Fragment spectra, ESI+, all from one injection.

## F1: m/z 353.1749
productMz=90.0560; abundance=29
productMz=101.0605; abundance=23
productMz=105.0707; abundance=39
productMz=121.0654; abundance=31
productMz=211.1125; abundance=28
productMz=275.1432; abundance=166; assignment=C20H19O+ (C2H6O3 lost)
productMz=276.1466; abundance=37
productMz=278.1302; abundance=35
productMz=293.1539; abundance=999; assignment=C20H21O2+ (C2H4O2 lost)
productMz=294.1571; abundance=246
productMz=295.1599; abundance=25
productMz=308.9005; abundance=27
productMz=335.1645; abundance=302; assignment=C22H23O3+ (H2O lost)
productMz=336.1673; abundance=85
Interpretation: The ion is best explained as C22H25O4+. RT = 511 s

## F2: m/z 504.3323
productMz=90.0922; abundance=216; assignment=C4H12NO+
productMz=132.0661; abundance=505; assignment=C5H10NO3+
productMz=151.0391; abundance=999; assignment=C8H7O3+
productMz=185.1329; abundance=513; assignment=C14H17+
productMz=196.0607; abundance=361; assignment=C9H10NO4+
productMz=211.1120; abundance=224; assignment=C15H15O+
productMz=213.1279; abundance=333; assignment=C15H17O+
productMz=239.1068; abundance=235; assignment=C16H15O2+
productMz=245.1538; abundance=212; assignment=C16H21O2+
productMz=336.1592; abundance=318; assignment=C18H24O6+•
productMz=337.2527; abundance=625; assignment=C24H33O+
productMz=364.1543; abundance=276
productMz=468.3106; abundance=304; assignment=C29H42NO4+ (2 H2O lost)
productMz=486.3214; abundance=545; assignment=C29H44NO5+ (H2O lost)
Interpretation: Composition C29H46NO6+; not identified further. Likely class: Steroids and steroid derivatives. RT = 512 s

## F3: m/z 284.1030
productMz=81.0707; abundance=27
productMz=101.0603; abundance=23
productMz=105.0706; abundance=33
productMz=167.0618; abundance=22
productMz=169.0495; abundance=40
productMz=179.0342; abundance=49
productMz=185.0713; abundance=210; assignment=C11H9N2O+ (C4H5NO2 lost)
productMz=186.0749; abundance=23
productMz=213.0661; abundance=395; assignment=C12H9N2O2+ (C3H5NO lost)
productMz=214.0696; abundance=62
productMz=238.0975; abundance=999; assignment=C14H12N3O+ (CH2O2 lost)
productMz=239.1010; abundance=176
productMz=249.1850; abundance=34
productMz=284.1031; abundance=386; assignment=precursor
Interpretation: C15H14N3O3+; most likely C15H13N3O3 as [M+H]+. No structure assigned. RT = 514 s.
Chance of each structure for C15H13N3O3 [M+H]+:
  2-(9H-pyrido[3,4-b]indole-3-carbonylamino)propanoic acid, CC(NC(=O)c1cc2c(cn1)[nH]c1ccccc12)C(=O)O 28%
  CC(NC(=O)c1nccc2c1[nH]c1ccccc12)C(=O)O (in silico) 5%
  something else 67%

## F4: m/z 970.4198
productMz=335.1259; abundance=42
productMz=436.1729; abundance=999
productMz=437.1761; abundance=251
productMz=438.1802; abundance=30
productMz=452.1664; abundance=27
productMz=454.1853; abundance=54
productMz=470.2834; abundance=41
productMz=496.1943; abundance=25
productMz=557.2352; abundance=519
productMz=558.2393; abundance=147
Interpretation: No annotation. RT = 514 s

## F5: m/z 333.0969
productMz=81.0707; abundance=39; assignment=C6H9+
productMz=101.0604; abundance=21
productMz=147.1170; abundance=68
productMz=165.1275; abundance=75
productMz=211.1328; abundance=28
productMz=217.0500; abundance=20
productMz=259.0602; abundance=21
productMz=271.0601; abundance=45; assignment=C15H11O5+ (C2H6O2 lost)
productMz=287.0551; abundance=80; assignment=C15H11O6+ (C2H6O lost)
productMz=288.0589; abundance=38
productMz=289.0707; abundance=680; assignment=C15H13O6+ (C2H4O lost)
productMz=290.0740; abundance=127
productMz=315.0858; abundance=32
productMz=333.0969; abundance=999; assignment=precursor
Interpretation: C17H17O7+; most likely C17H16O7 as [M+H]+. No structure assigned. RT = 516 s

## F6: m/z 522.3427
productMz=132.0660; abundance=300; assignment=C5H10NO3+
productMz=135.0809; abundance=243; assignment=C9H11O+
productMz=209.1174; abundance=312; assignment=C12H17O3+
productMz=281.1746; abundance=87; assignment=C16H25O4+
productMz=319.2420; abundance=102
productMz=337.2526; abundance=377
productMz=338.2561; abundance=112
productMz=355.2632; abundance=155; assignment=C24H35O2+
productMz=412.2842; abundance=152; assignment=C23H40O6+•
productMz=468.3109; abundance=125; assignment=C29H42NO4+ (3 H2O lost)
productMz=470.3288; abundance=153
productMz=486.3213; abundance=999; assignment=C29H44NO5+ (2 H2O lost)
productMz=487.3248; abundance=339
productMz=488.3342; abundance=105
Interpretation: C29H48NO7+; most likely C29H47NO7 as [M+H]+. No structure assigned. Likely class: Steroids and steroid derivatives. RT = 518 s

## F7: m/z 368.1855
productMz=115.0757; abundance=342; assignment=C6H11O2+
productMz=124.0397; abundance=108; assignment=C6H6NO2+
productMz=171.1169; abundance=133; assignment=C13H15+
productMz=184.1251; abundance=105; assignment=C14H16+•
productMz=185.1327; abundance=112; assignment=C14H17+
productMz=197.1329; abundance=999; assignment=C15H17+
productMz=198.1365; abundance=195
productMz=199.1487; abundance=108; assignment=C15H19+
productMz=211.1120; abundance=146; assignment=C15H15O+
productMz=212.1199; abundance=160; assignment=C15H16O+•
productMz=225.1275; abundance=650; assignment=C16H17O+
productMz=226.1319; abundance=144
productMz=350.1750; abundance=136; assignment=C22H24NO3+ (H2O lost)
productMz=368.1855; abundance=267; assignment=precursor
Interpretation: Composition C22H26NO4+; not identified further. RT = 518 s

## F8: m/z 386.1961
productMz=105.0705; abundance=459; assignment=C8H9+
productMz=117.0549; abundance=195; assignment=C5H9O3+
productMz=159.1169; abundance=179; assignment=C12H15+
productMz=169.1012; abundance=179; assignment=C13H13+
productMz=171.1171; abundance=183; assignment=C13H15+
productMz=187.1118; abundance=169; assignment=C13H15O+
productMz=189.1274; abundance=148; assignment=C13H17O+
productMz=197.1328; abundance=999; assignment=C15H17+
productMz=198.1363; abundance=184
productMz=209.1328; abundance=239; assignment=C16H17+
productMz=225.1274; abundance=584; assignment=C16H17O+
productMz=237.1276; abundance=195; assignment=C17H17O+
productMz=265.1220; abundance=143
productMz=299.0554; abundance=216
Interpretation: Composition C22H28NO5+; not identified further. RT = 519 s

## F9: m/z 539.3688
productMz=117.0550; abundance=204; assignment=C5H9O3+
productMz=132.0659; abundance=110; assignment=C5H10NO3+
productMz=145.0862; abundance=112; assignment=C7H13O3+
productMz=335.2370; abundance=178
productMz=337.2528; abundance=186
productMz=338.2563; abundance=66
productMz=353.2474; abundance=86
productMz=355.2634; abundance=63
productMz=412.2840; abundance=70
productMz=468.3102; abundance=88
productMz=486.3212; abundance=999; assignment=C29H44NO5+ (2 H2O + NH3 lost)
productMz=487.3234; abundance=383
productMz=488.3235; abundance=62
productMz=504.3323; abundance=146; assignment=C29H46NO6+ (H2O + NH3 lost)
Interpretation: C29H51N2O7+; most likely C29H47NO7 as [M+NH4]+. No structure assigned. Likely class: Steroids and steroid derivatives. RT = 520 s

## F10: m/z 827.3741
productMz=183.0807; abundance=354; assignment=C13H11O+
productMz=211.1125; abundance=300; assignment=C15H15O+
productMz=212.1181; abundance=130
productMz=318.1495; abundance=243; assignment=C21H20NO2+
productMz=336.1595; abundance=999; assignment=C21H22NO3+
productMz=337.1665; abundance=235; assignment=C18H25O6+
productMz=346.1435; abundance=140; assignment=C22H20NO3+
productMz=354.1699; abundance=681; assignment=C21H24NO4+
productMz=355.1736; abundance=150
productMz=364.1545; abundance=338; assignment=C22H22NO4+
productMz=382.1650; abundance=493; assignment=C22H24NO5+
productMz=383.1662; abundance=126
productMz=436.1741; abundance=339; assignment=C22H28O9+•
productMz=437.1757; abundance=128
Interpretation: Composition C46H55N2O12+; not identified further. RT = 521 s

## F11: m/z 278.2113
productMz=69.0709; abundance=161; assignment=C5H9+
productMz=86.0972; abundance=999; assignment=C5H12N+
productMz=93.0707; abundance=167; assignment=C7H9+
productMz=105.0705; abundance=338; assignment=C8H9+
productMz=115.0758; abundance=198; assignment=C6H11O2+
productMz=128.1074; abundance=229; assignment=C7H14NO+
productMz=133.1016; abundance=209; assignment=C10H13+
productMz=135.0809; abundance=233; assignment=C9H11O+
productMz=147.1171; abundance=164; assignment=C11H15+
productMz=151.1119; abundance=704; assignment=C10H15O+
productMz=207.0291; abundance=479
productMz=219.1744; abundance=229; assignment=C15H23O+ (C2H5NO lost)
productMz=261.0760; abundance=164
productMz=278.2114; abundance=386; assignment=precursor
Interpretation: Composition C17H28NO2+; not identified further. RT = 522 s

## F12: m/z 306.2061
productMz=71.0865; abundance=236; assignment=C5H11+
productMz=73.0658; abundance=125; assignment=C4H9O+
productMz=86.0972; abundance=999; assignment=C5H12N+
productMz=101.0605; abundance=464; assignment=C5H9O2+
productMz=105.0706; abundance=503; assignment=C8H9+
productMz=128.1075; abundance=232; assignment=C7H14NO+
productMz=132.1023; abundance=171; assignment=C6H14NO2+
productMz=133.1016; abundance=211; assignment=C10H13+
productMz=147.1171; abundance=392; assignment=C11H15+
productMz=151.1119; abundance=366; assignment=C10H15O+
productMz=175.1118; abundance=83; assignment=C12H15O+
productMz=260.2010; abundance=170; assignment=C17H26NO+ (CH2O2 lost)
productMz=271.1539; abundance=214
productMz=278.2114; abundance=226; assignment=C17H28NO2+ (CO lost)
Interpretation: Composition C18H28NO3+; not identified further. Likely class: Carboxylic acids and derivatives. RT = 522 s

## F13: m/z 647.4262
productMz=86.0972; abundance=509; assignment=C5H12N+
productMz=128.1075; abundance=130; assignment=C7H14NO+
productMz=132.1023; abundance=467; assignment=C6H14NO2+
productMz=133.1012; abundance=84; assignment=C10H13+
productMz=147.1169; abundance=80; assignment=C11H15+
productMz=151.1119; abundance=999; assignment=C10H15O+
productMz=152.1155; abundance=85
productMz=175.1122; abundance=48; assignment=C12H15O+
productMz=193.1228; abundance=68; assignment=C12H17O2+
productMz=260.2010; abundance=127; assignment=C17H26NO+
productMz=278.2116; abundance=738; assignment=C17H28NO2+
productMz=279.2149; abundance=129
productMz=306.2064; abundance=116; assignment=C18H28NO3+
productMz=324.2173; abundance=134; assignment=C18H30NO4+
Interpretation: Composition C36H59N2O8+; not identified further. Likely class: Carboxylic acids and derivatives. RT = 524 s.
Chance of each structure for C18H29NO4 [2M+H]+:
  JA-L-Ile, CCC=CCC1C(=O)CCC1CC(=O)NC(C(=O)O)C(C)CC 30%
  CCC=CCC1C(=O)CCC1CC(=O)NC(CC(C)C)C(=O)O 5%
  something else 65%

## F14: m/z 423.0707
productMz=100.1128; abundance=103
productMz=101.0603; abundance=29
productMz=115.0760; abundance=34
productMz=335.1269; abundance=25
productMz=353.0659; abundance=55; assignment=C19H13O7+ (C3H2O2 lost)
productMz=377.0656; abundance=999; assignment=C21H13O7+ (CH2O2 lost)
productMz=378.0688; abundance=241
productMz=379.0744; abundance=27
productMz=395.0754; abundance=23
productMz=399.1447; abundance=40
productMz=405.0605; abundance=276; assignment=C22H13O8+ (H2O lost)
productMz=406.0636; abundance=71
productMz=423.0710; abundance=671; assignment=precursor
Interpretation: C22H15O9+; most likely C22H14O9 as [M+H]+. No structure assigned. RT = 525 s.
Chance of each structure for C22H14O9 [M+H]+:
  Aurintricarboxylic acid, O=C(O)C1=CC(=C(c2ccc(O)c(C(=O)O)c2)c2ccc(O)c(C(=O)O)c2)C=CC1=O 20%
  something else 80%

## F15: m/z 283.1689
productMz=133.0652; abundance=158; assignment=C9H9O+
productMz=195.1174; abundance=186; assignment=C15H15+ (C4H8O2 lost)
productMz=197.1329; abundance=105; assignment=C15H17+ (C4H6O2 lost)
productMz=209.1329; abundance=169; assignment=C16H17+ (C3H6O2 lost)
productMz=227.1795; abundance=193; assignment=C17H23+ (C2O2 lost)
productMz=237.1289; abundance=121; assignment=C17H17O+ (C2H6O lost)
productMz=237.1638; abundance=979; assignment=C18H21+ (CH2O2 lost)
productMz=238.1671; abundance=198
productMz=239.1797; abundance=215; assignment=C18H23+ (CO2 lost)
productMz=241.1224; abundance=102; assignment=C16H17O2+ (C3H6 lost)
productMz=255.1381; abundance=122; assignment=C17H19O2+ (C2H4 lost)
productMz=255.1745; abundance=247; assignment=C18H23O+ (CO lost)
productMz=265.1588; abundance=345; assignment=C19H21O+ (H2O lost)
productMz=283.1694; abundance=999; assignment=precursor
Interpretation: Composition C19H23O2+; not identified further. RT = 527 s

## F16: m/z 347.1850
productMz=237.1639; abundance=189; assignment=C18H21+
productMz=239.1794; abundance=114; assignment=C18H23+
productMz=245.1344; abundance=172; assignment=C19H17+
productMz=255.1383; abundance=98; assignment=C17H19O2+ (C3H8O3 lost)
productMz=255.1744; abundance=326; assignment=C18H23O+ (C2H4O4 lost)
productMz=265.1587; abundance=144; assignment=C19H21O+ (CH6O4 lost)
productMz=273.1281; abundance=109
productMz=283.1694; abundance=999; assignment=C19H23O2+ (CH2O2 + H2O lost)
productMz=284.1727; abundance=250
productMz=288.1382; abundance=204
productMz=301.1800; abundance=614; assignment=C19H25O3+ (CH2O2 lost)
productMz=302.1836; abundance=158
productMz=318.1486; abundance=123; assignment=C18H22O5+•
productMz=329.1746; abundance=314; assignment=C20H25O4+ (H2O lost)
Interpretation: Composition C20H27O5+; not identified further. RT = 527 s

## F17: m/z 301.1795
productMz=101.0605; abundance=205; assignment=C5H9O2+
productMz=195.1173; abundance=136; assignment=C15H15+
productMz=199.1483; abundance=127; assignment=C15H19+
productMz=209.1329; abundance=132; assignment=C16H17+ (C3H8O3 lost)
productMz=227.1794; abundance=642; assignment=C17H23+ (C2H2O3 lost)
productMz=228.1826; abundance=136
productMz=237.1638; abundance=421; assignment=C18H21+ (CH2O2 + H2O lost)
productMz=239.1795; abundance=178; assignment=C18H23+ (CH2O3 lost)
productMz=255.1744; abundance=987; assignment=C18H23O+ (CH2O2 lost)
productMz=256.1778; abundance=201
productMz=265.1587; abundance=155; assignment=C19H21O+ (2 H2O lost)
productMz=283.1695; abundance=999; assignment=C19H23O2+ (H2O lost)
productMz=284.1725; abundance=238
productMz=301.1802; abundance=500; assignment=precursor
Interpretation: Composition C19H25O3+; not identified further. Co-elutes with F16, which gives this ion as a fragment: possibly formed in the source. RT = 528 s

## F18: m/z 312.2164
productMz=72.0818; abundance=999; assignment=C4H10N+
productMz=93.0707; abundance=46; assignment=C7H9+
productMz=118.0867; abundance=844; assignment=C5H12NO2+
productMz=119.0906; abundance=46
productMz=135.1173; abundance=221; assignment=C10H15+
productMz=149.1326; abundance=81; assignment=C11H17+
productMz=151.1120; abundance=62; assignment=C10H15O+
productMz=177.1278; abundance=56; assignment=C12H17O+
productMz=248.2008; abundance=83; assignment=C16H26NO+ (CH2O2 + H2O lost)
productMz=253.1222; abundance=46
productMz=266.2115; abundance=406; assignment=C16H28NO2+ (CH2O2 lost)
productMz=267.2147; abundance=80
productMz=294.2066; abundance=59; assignment=C17H28NO3+ (H2O lost)
productMz=312.2168; abundance=47; assignment=precursor
Interpretation: C17H30NO4+; most likely C17H29NO4 as [M+H]+. No structure assigned. Likely class: Carboxylic acids and derivatives. RT = 530 s.
Chance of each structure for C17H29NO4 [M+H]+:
  CCCCCC1C(=O)CCC1CC(=O)NC(C(=O)O)C(C)C (in silico) 19%
  something else 81%

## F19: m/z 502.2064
productMz=183.1171; abundance=262; assignment=C14H15+
productMz=185.1330; abundance=263; assignment=C14H17+
productMz=211.1121; abundance=999; assignment=C15H15O+
productMz=212.1170; abundance=270
productMz=213.1275; abundance=228; assignment=C15H17O+
productMz=239.1067; abundance=308; assignment=C16H15O2+
productMz=241.1223; abundance=164; assignment=C16H17O2+
productMz=268.1342; abundance=169; assignment=C17H18NO2+
productMz=318.1493; abundance=233; assignment=C21H20NO2+
productMz=336.1594; abundance=368; assignment=C21H22NO3+
productMz=339.0501; abundance=488
productMz=346.1433; abundance=153; assignment=C19H22O6+•
productMz=364.1545; abundance=188; assignment=C22H22NO4+
productMz=442.1852; abundance=155
Interpretation: C26H32NO9+; most likely C26H31NO9 as [M+H]+. No structure assigned. RT = 531 s

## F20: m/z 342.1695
productMz=101.0604; abundance=116; assignment=C5H9O2+
productMz=105.0705; abundance=182; assignment=C8H9+
productMz=152.1071; abundance=83; assignment=C9H14NO+
productMz=169.0861; abundance=227; assignment=C9H13O3+
productMz=182.1182; abundance=107; assignment=C10H16NO2+
productMz=196.1336; abundance=133; assignment=C11H18NO2+
productMz=223.1329; abundance=206; assignment=C13H19O3+
productMz=237.1275; abundance=252; assignment=C17H17O+
productMz=265.1223; abundance=999; assignment=C18H17O2+ (C2H7NO2 lost)
productMz=266.1259; abundance=209
productMz=269.1390; abundance=74
productMz=283.1322; abundance=130
productMz=293.1172; abundance=160; assignment=C19H17O3+ (CH7NO lost)
productMz=325.1437; abundance=152; assignment=C20H21O4+ (NH3 lost)
Interpretation: Composition C20H24NO4+; not identified further. RT = 531 s

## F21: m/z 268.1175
productMz=81.0707; abundance=344; assignment=C6H9+
productMz=97.0293; abundance=116; assignment=C5H5O2+
productMz=109.0654; abundance=999; assignment=C7H9O+
productMz=133.0653; abundance=201; assignment=C9H9O+
productMz=136.0621; abundance=115
productMz=149.0599; abundance=109; assignment=C9H9O2+
productMz=151.0756; abundance=241; assignment=C9H11O2+
productMz=161.0599; abundance=246; assignment=C10H9O2+
productMz=169.0861; abundance=473; assignment=C9H13O3+ (C4H5NO2 lost)
productMz=179.0707; abundance=262; assignment=C10H11O3+ (C3H7NO2 lost)
productMz=209.1327; abundance=172
productMz=232.0969; abundance=116; assignment=C13H14NO3+ (2 H2O lost)
productMz=239.1431; abundance=115
productMz=250.1072; abundance=105; assignment=C13H16NO4+ (H2O lost)
Interpretation: Composition C13H18NO5+; not identified further. RT = 531 s

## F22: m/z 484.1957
productMz=101.0605; abundance=348; assignment=C5H9O2+
productMz=115.0757; abundance=248; assignment=C6H11O2+
productMz=170.0449; abundance=394; assignment=C7H8NO4+
productMz=185.1329; abundance=999; assignment=C14H17+
productMz=211.1119; abundance=747; assignment=C15H15O+
productMz=213.1278; abundance=428; assignment=C15H17O+
productMz=227.0835; abundance=246
productMz=239.1067; abundance=867; assignment=C16H15O2+
productMz=263.1069; abundance=370; assignment=C18H15O2+
productMz=265.1221; abundance=530; assignment=C18H17O2+
productMz=318.1494; abundance=776; assignment=C21H20NO2+
productMz=336.1595; abundance=530; assignment=C21H22NO3+
productMz=346.1436; abundance=317; assignment=C22H20NO3+
productMz=406.1656; abundance=250; assignment=C24H24NO5+ (C2H6O3 lost)
Interpretation: C26H30NO8+; most likely C26H29NO8 as [M+H]+. No structure assigned. RT = 532 s

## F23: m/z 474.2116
productMz=157.1012; abundance=169; assignment=C12H13+
productMz=185.1328; abundance=349; assignment=C14H17+
productMz=211.1121; abundance=476; assignment=C15H15O+
productMz=213.1277; abundance=327; assignment=C15H17O+
productMz=239.1066; abundance=351; assignment=C16H15O2+
productMz=241.1225; abundance=174; assignment=C16H17O2+
productMz=293.1533; abundance=173
productMz=308.1648; abundance=370; assignment=C20H22NO2+
productMz=318.1494; abundance=241
productMz=336.1597; abundance=999; assignment=C21H22NO3+
productMz=337.1666; abundance=210; assignment=C18H25O6+
productMz=354.1700; abundance=180; assignment=C21H24NO4+
productMz=364.1545; abundance=326; assignment=C22H22NO4+
productMz=396.1804; abundance=200; assignment=C23H26NO5+ (C2H6O3 lost)
Interpretation: C25H32NO8+; most likely C25H31NO8 as [M+H]+. No structure assigned. RT = 534 s

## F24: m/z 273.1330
productMz=55.0554; abundance=57; assignment=C4H7+
productMz=73.0658; abundance=492; assignment=C4H9O+
productMz=76.0403; abundance=29
productMz=101.0241; abundance=111; assignment=C4H5O3+
productMz=101.0605; abundance=999; assignment=C5H9O2+
productMz=102.0637; abundance=58
productMz=135.1173; abundance=40; assignment=C10H15+
productMz=155.0703; abundance=59; assignment=C8H11O3+
productMz=173.0811; abundance=413; assignment=C8H13O4+
productMz=174.0848; abundance=43
productMz=185.1326; abundance=45
productMz=213.1277; abundance=190
productMz=214.1314; abundance=32
productMz=241.1223; abundance=89
Interpretation: Composition C13H21O6+; not identified further. This ion alone may not settle the call. RT = 534 s

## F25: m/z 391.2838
productMz=57.0710; abundance=44; assignment=C4H9+
productMz=71.0865; abundance=112; assignment=C5H11+
productMz=149.0235; abundance=664; assignment=C8H5O3+
productMz=150.0269; abundance=52
productMz=159.1169; abundance=74; assignment=C12H15+
productMz=161.1325; abundance=69; assignment=C12H17+
productMz=167.0340; abundance=51; assignment=C8H7O4+
productMz=213.1640; abundance=160; assignment=C16H21+
productMz=245.1538; abundance=63; assignment=C16H21O2+
productMz=277.2166; abundance=57; assignment=C18H29O2+
productMz=319.2418; abundance=48; assignment=C24H31+ (H8O4 lost)
productMz=337.2528; abundance=95; assignment=C24H33O+ (3 H2O lost)
productMz=355.2632; abundance=999; assignment=C24H35O2+ (2 H2O lost)
productMz=356.2665; abundance=295
Interpretation: Composition C24H39O4+; not identified further. Likely class: Steroids and steroid derivatives. RT = 536 s

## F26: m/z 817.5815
productMz=213.1641; abundance=23
productMz=245.1538; abundance=40
productMz=319.2420; abundance=31
productMz=337.2525; abundance=57; assignment=C24H33O+
productMz=355.2631; abundance=999; assignment=C24H35O2+
productMz=356.2664; abundance=263
productMz=357.2694; abundance=23
productMz=373.2736; abundance=159; assignment=C24H37O3+
productMz=374.2768; abundance=45
Interpretation: Composition C48H81O10+; not identified further. Likely class: Steroids and steroid derivatives. RT = 536 s.
Chance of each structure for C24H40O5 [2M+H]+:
  cholic acid, CC(CCC(=O)O)C1CCC2C3C(O)CC4CC(O)CCC4(C)C3CC(O)C12C 30%
  something else 70%

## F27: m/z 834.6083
productMz=319.2421; abundance=21
productMz=337.2527; abundance=49; assignment=C24H33O+
productMz=355.2631; abundance=999; assignment=C24H35O2+
productMz=356.2664; abundance=267
productMz=357.2696; abundance=21
productMz=373.2736; abundance=479; assignment=C24H37O3+
productMz=374.2769; abundance=131
Interpretation: Composition C48H84NO10+; not identified further. Likely class: Steroids and steroid derivatives. RT = 536 s

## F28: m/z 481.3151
productMz=129.0554; abundance=57; assignment=C6H9O3+
productMz=211.1489; abundance=62; assignment=C16H19+
productMz=245.1541; abundance=58; assignment=C16H21O2+
productMz=301.2165; abundance=214; assignment=C20H29O2+
productMz=317.2269; abundance=70; assignment=C24H29+
productMz=335.2371; abundance=260; assignment=C24H31O+
productMz=336.2402; abundance=87
productMz=337.2524; abundance=62; assignment=C24H33O+
productMz=339.2898; abundance=148; assignment=C21H39O3+
productMz=353.2476; abundance=999; assignment=C24H33O2+
productMz=354.2511; abundance=270
productMz=355.2610; abundance=109
productMz=371.2586; abundance=91; assignment=C24H35O3+
productMz=445.2946; abundance=164; assignment=C27H41O5+ (2 H2O lost)
Interpretation: C27H45O7+; most likely C27H44O7 as [M+H]+. No structure assigned. Likely class: Steroids and steroid derivatives. RT = 537 s

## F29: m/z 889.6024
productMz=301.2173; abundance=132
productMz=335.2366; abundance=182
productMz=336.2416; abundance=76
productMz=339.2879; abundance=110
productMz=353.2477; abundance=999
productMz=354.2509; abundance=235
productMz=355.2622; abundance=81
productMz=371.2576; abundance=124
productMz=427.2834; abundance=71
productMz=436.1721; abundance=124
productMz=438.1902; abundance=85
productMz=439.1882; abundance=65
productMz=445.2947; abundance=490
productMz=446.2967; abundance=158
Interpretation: Unassigned. RT = 541 s

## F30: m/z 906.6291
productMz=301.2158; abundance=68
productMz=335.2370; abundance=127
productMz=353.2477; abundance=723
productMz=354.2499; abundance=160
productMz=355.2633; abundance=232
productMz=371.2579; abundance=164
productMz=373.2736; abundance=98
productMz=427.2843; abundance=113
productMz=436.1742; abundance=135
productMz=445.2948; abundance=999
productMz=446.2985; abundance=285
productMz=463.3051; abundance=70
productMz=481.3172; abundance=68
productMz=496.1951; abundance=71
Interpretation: No annotation. RT = 541 s

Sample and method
Organism: Fusarium fujikuroi
MS platform: Q Exactive
Medium: low-nitrogen ICI medium (6 mM NH4NO3)
Material: culture extract
Treatment: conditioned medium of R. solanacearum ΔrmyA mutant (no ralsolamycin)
Dataset: Fusarium
MassIVE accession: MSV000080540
